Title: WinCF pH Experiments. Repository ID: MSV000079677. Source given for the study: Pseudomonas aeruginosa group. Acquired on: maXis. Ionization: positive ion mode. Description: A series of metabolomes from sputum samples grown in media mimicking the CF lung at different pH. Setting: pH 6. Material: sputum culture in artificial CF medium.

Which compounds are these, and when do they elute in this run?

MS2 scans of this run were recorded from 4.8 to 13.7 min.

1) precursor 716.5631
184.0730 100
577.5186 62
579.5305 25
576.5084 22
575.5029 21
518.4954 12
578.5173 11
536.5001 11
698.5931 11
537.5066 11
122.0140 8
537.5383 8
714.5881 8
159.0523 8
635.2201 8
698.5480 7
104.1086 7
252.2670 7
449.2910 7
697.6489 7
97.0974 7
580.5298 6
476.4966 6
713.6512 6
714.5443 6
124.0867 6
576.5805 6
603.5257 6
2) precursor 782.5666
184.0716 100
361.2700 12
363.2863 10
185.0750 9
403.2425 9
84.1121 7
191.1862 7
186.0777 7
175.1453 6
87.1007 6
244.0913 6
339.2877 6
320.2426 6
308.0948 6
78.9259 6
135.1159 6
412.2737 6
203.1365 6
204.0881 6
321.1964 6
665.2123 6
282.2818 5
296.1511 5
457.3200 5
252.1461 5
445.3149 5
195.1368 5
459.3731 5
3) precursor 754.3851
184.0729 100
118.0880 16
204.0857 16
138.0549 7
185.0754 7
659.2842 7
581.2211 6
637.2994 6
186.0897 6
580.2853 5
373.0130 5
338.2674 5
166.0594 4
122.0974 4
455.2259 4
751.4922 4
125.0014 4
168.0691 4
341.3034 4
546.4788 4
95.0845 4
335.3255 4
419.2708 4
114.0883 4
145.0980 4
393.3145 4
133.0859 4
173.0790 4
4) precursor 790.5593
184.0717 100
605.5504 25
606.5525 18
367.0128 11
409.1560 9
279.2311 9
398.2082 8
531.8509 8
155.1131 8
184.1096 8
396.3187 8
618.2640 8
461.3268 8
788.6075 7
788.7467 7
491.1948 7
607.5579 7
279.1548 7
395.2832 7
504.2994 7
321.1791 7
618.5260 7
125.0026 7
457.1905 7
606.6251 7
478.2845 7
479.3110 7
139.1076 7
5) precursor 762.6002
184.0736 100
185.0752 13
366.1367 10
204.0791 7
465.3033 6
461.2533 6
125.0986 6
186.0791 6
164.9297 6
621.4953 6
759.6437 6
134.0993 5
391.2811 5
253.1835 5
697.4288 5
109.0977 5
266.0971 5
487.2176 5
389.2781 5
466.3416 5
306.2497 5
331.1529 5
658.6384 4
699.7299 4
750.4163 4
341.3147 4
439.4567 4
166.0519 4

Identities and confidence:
1 (716.5631): Level 3: PC O-32:2 | C40H78NO7P | [M+H]+. RT 11.0 min.
Peak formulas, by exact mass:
252.2670 = C17H34N+
518.4954 = C34H64NO2+
536.5001 = C34H66NO3+
537.5383 = C39H69+
575.5029 = C37H67O4+
576.5084 = C33H71NO4P+
577.5186 = C37H69O4+
579.5305 = C37H71O4+
580.5298 = C36H70NO4+
698.5480 = C40H77NO6P+
2 (782.5666): The ion is C44H81NO8P+. Class: Glycerophospholipids. Confidence 0.92. RT 8.3 min.
Peak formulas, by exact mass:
135.1159 = C10H15+
195.1368 = C12H19O2+
320.2426 = C16H34NO5+
339.2877 = C21H39O3+
3 (754.3851): Formula C40H48FN9O5 ([M+H]+), rings plus double bonds: 21. No structure assigned. RT 8.8 min.
Peak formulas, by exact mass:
95.0845 = C7H11+
122.0974 = C5H13FNO+
659.2842 = C37H36FN8O3+
4 (790.5593): The ion is C42H81NO10P+. Class: Glycerophospholipids. RT 7.1 min.
Peak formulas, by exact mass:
184.1096 = C6H19NO3P+
279.2311 = C18H31O2+
398.2082 = C20H33NO5P+
479.3110 = C24H48O7P+
605.5504 = C39H73O4+
618.5260 = C35H72NO7+
5 (762.6002): [M+H]+ of PC 34:0, C42H84NO8P (rule-based lipid annotation). RT 7.7 min.
Peak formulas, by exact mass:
204.0791 = C8H15NO3P+
